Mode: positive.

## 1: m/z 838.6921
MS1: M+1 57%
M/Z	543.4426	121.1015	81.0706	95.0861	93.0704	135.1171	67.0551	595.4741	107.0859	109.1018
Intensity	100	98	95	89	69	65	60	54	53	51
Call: The ion is C53H92NO6+. Class: Glycerolipids. Estimated probability 1.00. It comes off at 13.1 min.

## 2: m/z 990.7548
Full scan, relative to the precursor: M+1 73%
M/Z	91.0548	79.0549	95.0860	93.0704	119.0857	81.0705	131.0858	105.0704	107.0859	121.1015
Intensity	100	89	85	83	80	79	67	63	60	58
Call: The ion is C65H100NO6+. Class: Glycerolipids. Estimated probability 0.99. It comes off at 13.2 min.

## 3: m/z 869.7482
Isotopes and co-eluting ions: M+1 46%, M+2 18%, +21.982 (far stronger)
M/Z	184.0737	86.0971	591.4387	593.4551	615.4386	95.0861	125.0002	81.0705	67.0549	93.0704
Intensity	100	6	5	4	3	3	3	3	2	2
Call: sphingomyelin; SM 46:2;O2; C51H101N2O6P; [M+H]+. It comes off at 13.2 min.

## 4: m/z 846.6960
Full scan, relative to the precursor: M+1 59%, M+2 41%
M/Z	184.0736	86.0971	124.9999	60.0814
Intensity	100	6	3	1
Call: Likely formula C48H96NO8P ([M+H]+, ion C48H97NO8P+). Class: Glycerophospholipids. Estimated probability 1.00. It comes off at 13.1 min.

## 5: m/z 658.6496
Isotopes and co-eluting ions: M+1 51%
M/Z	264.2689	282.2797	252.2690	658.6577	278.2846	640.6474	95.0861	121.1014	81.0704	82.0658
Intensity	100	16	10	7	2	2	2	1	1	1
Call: Head-group and chain ions give ceramide: Cer 18:1;O2/26:1, C44H85NO3, [M+H-H2O]+. It comes off at 13.2 min.

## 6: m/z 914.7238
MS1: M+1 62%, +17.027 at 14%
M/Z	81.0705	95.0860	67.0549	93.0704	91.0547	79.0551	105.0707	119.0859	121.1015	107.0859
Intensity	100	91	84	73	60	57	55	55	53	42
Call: Best ion formula, uncertain: C59H96NO6+. It comes off at 13.1 min.

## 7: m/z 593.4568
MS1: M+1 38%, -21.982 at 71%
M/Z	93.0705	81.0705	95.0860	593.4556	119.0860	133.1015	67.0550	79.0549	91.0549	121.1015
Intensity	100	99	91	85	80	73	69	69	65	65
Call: The ion is C39H61O4+. Estimated probability 0.91. It comes off at 13.2 min.

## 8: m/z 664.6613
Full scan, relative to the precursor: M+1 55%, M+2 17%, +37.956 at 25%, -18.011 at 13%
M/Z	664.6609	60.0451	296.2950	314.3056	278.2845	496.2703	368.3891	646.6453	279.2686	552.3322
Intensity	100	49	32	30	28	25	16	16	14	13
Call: [M+H]+ of Cer 43:1;O2, C43H85NO3. Estimated probability 0.90. It comes off at 13.1 min.

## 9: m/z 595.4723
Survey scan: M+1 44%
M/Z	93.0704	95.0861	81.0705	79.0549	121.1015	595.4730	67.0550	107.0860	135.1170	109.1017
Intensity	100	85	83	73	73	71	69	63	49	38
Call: The ion is C39H63O4+. Class: Glycerolipids. Estimated probability 1.00. It comes off at 13.1 min.

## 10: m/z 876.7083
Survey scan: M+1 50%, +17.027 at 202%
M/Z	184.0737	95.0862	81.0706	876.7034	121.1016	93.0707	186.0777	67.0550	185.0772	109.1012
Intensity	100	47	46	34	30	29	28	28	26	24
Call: The ion is best explained as C56H94NO6+. It comes off at 13.1 min.

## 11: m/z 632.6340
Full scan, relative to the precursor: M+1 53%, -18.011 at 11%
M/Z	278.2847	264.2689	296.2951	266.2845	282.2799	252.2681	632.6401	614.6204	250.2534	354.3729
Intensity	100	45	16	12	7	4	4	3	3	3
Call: Fragments are those of a ceramide. Mass fits Cer 42:1;O2, C42H83NO3, as [M+H-H2O]+. It comes off at 13.2 min.

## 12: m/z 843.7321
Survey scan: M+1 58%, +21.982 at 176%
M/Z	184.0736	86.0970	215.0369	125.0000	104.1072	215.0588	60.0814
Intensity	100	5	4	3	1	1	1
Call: sphingomyelin; SM 44:1;O2; C49H99N2O6P; [M+H]+. Only the total of carbons and double bonds is known. It comes off at 13.2 min.

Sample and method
Organism or sample type: Danio rerio
Acquired on: Thermo Q Exactive HF-X Orbitrap
Preparation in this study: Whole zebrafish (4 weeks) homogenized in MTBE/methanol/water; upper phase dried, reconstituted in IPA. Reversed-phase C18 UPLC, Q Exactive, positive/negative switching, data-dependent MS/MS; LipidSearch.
Material: muscle
Genotype: wild type
Method: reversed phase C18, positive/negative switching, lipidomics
Time: 4 weeks
Sample: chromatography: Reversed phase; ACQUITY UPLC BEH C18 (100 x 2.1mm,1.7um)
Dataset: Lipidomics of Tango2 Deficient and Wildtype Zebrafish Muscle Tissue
